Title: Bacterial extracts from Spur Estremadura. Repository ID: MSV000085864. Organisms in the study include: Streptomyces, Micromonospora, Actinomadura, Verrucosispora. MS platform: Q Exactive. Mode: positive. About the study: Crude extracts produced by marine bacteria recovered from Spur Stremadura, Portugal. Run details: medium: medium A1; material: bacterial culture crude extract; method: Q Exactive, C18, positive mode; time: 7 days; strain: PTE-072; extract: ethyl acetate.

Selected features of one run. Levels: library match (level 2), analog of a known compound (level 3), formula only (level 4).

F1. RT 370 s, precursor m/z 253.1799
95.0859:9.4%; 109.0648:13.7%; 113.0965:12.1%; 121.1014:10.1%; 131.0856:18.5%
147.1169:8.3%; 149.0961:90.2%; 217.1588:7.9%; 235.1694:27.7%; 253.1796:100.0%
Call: The ion is C15H25O3+.
Peak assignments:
95.0859: C7H11+
109.0648: C7H9O+
113.0965: C7H13O+
121.1014: C9H13+
131.0856: C10H11+
147.1169: C11H15+
149.0961: C10H13O+
217.1588: C15H21O+ loss of 2 H2O
235.1694: C15H23O2+ loss of H2O
253.1796: C15H25O3+ precursor

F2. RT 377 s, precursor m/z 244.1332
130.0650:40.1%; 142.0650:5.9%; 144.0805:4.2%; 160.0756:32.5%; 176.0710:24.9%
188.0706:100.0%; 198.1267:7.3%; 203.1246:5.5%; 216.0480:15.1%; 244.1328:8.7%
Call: C15H18NO2+; most likely C15H17NO2 as [M+H]+. No structure assigned. Likely class: Indoles and derivatives.
Peak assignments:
130.0650: C9H8N+
142.0650: C10H8N+
144.0805: C10H10N+
160.0756: C10H10NO+ loss of C5H8O
176.0710: C10H10NO2+ loss of C5H8
188.0706: C11H10NO2+ loss of C4H8
244.1328: C15H18NO2+ precursor

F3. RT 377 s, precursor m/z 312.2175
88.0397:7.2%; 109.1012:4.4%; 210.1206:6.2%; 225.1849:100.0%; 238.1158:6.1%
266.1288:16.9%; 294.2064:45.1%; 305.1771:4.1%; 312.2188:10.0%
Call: The ion is C17H30NO4+.
Peak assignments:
88.0397: C3H6NO2+
109.1012: C8H13+
225.1849: C14H25O2+ loss of C3H5NO2
294.2064: C17H28NO3+ loss of H2O
312.2188: C17H30NO4+ precursor

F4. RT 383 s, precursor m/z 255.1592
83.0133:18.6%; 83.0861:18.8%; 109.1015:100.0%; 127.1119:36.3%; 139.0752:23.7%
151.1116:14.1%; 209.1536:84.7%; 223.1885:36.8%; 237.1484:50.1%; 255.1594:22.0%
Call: C14H23O4+; most likely C14H22O4 as [M+H]+. No structure assigned.
Peak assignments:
83.0133: C4H3O2+
83.0861: C6H11+
109.1015: C8H13+
127.1119: C8H15O+
139.0752: C8H11O2+
151.1116: C10H15O+
209.1536: C13H21O2+ loss of CH2O2
237.1484: C14H21O3+ loss of H2O
255.1594: C14H23O4+ precursor

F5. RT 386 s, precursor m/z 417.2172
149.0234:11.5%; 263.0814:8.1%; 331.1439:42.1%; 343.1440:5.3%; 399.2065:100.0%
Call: Tentative composition C26H29N2O3+.
Peak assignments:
149.0234: C8H5O3+
263.0814: C16H11N2O2+
331.1439: C21H19N2O2+ loss of C5H10O
343.1440: C22H19N2O2+ loss of C4H10O
399.2065: C26H27N2O2+ loss of H2O

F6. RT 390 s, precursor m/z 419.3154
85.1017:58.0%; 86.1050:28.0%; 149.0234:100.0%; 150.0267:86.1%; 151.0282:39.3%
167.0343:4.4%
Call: C26H43O4+; most likely C26H42O4 as [M+H]+. No structure assigned. Likely class: Benzene and substituted derivatives.
Structure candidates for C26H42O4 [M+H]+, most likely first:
Diisononyl phthalate, CC(C)CCCCCCOC(=O)c1ccccc1C(=O)OCCCCCCC(C)C, p=0.30
Bis(3,5,5-trimethylhexyl) phthalate, CC(CCOC(=O)c1ccccc1C(=O)OCCC(C)CC(C)(C)C)CC(C)(C)C, p=0.08
Dinonyl phthalate, CCCCCCCCCOC(=O)c1ccccc1C(=O)OCCCCCCCCC, p=0.05
something else, p=0.57
Peak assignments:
85.1017: C6H13+
149.0234: C8H5O3+
167.0343: C8H7O4+

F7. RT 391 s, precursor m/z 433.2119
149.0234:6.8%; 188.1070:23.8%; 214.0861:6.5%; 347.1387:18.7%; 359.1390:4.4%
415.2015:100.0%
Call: Tentative composition C26H29N2O4+.
Peak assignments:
149.0234: C8H5O3+
188.1070: C12H14NO+
214.0861: C13H12NO2+
347.1387: C21H19N2O3+ loss of C5H10O
359.1390: C22H19N2O3+ loss of C4H10O
415.2015: C26H27N2O3+ loss of H2O

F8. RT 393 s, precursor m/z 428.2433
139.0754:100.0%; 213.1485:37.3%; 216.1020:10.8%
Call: The ion is C25H34NO5+.
Peak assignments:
139.0754: C8H11O2+
213.1485: C12H21O3+
216.1020: C13H14NO2+

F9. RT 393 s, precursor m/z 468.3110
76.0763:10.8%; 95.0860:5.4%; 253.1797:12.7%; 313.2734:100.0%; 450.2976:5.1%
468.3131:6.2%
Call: The ion is C22H47NO7P+. Likely class: Glycerophospholipids.
Peak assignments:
76.0763: C3H10NO+
95.0860: C7H11+
253.1797: C15H25O3+
313.2734: C19H37O3+
450.2976: C22H45NO6P+ loss of H2O
468.3131: C22H47NO7P+ precursor

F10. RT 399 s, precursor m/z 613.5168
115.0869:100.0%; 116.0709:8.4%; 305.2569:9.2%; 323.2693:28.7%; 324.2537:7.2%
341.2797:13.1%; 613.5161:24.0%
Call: C35H69N2O6+; most likely C35H68N2O6 as [M+H]+. No structure assigned. Likely class: Carboxylic acids and derivatives.
Structure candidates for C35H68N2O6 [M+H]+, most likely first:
CCCCCCCCCCCCCC(O)CC(=O)OC(CCCCCCCCCCC)CC(=O)NC(CCCN)C(=O)O (in silico), p=0.20
something else, p=0.80
Peak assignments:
115.0869: C5H11N2O+
116.0709: C5H10NO2+
323.2693: C19H35N2O2+
324.2537: C19H34NO3+
341.2797: C19H37N2O3+
613.5161: C35H69N2O6+ precursor

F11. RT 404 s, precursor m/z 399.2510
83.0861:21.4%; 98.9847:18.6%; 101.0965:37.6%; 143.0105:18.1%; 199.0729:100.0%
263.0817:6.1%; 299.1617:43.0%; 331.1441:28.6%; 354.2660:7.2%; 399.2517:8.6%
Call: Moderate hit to Tri(butoxyethyl)phosphate, CCCCOCCOP(=O)(OCCOCCCC)OCCOCCCC; C18H39O7P as [M+H]+. The formula is firmer than the structure. Belongs to Organic phosphoric acids and derivatives.
Peak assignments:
83.0861: C6H11+
98.9847: H4O4P+
101.0965: C6H13O+
143.0105: C2H8O5P+
199.0729: C6H16O5P+
299.1617: C12H28O6P+
399.2517: C18H40O7P+ precursor

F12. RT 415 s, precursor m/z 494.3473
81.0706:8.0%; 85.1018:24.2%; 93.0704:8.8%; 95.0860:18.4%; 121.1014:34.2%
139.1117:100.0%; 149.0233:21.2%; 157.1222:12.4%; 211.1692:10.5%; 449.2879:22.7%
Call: The ion is C28H48NO6+.
Peak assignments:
81.0706: C6H9+
85.1018: C6H13+
93.0704: C7H9+
95.0860: C7H11+
121.1014: C9H13+
139.1117: C9H15O+
149.0233: C8H5O3+
157.1222: C9H17O2+
211.1692: C13H23O2+
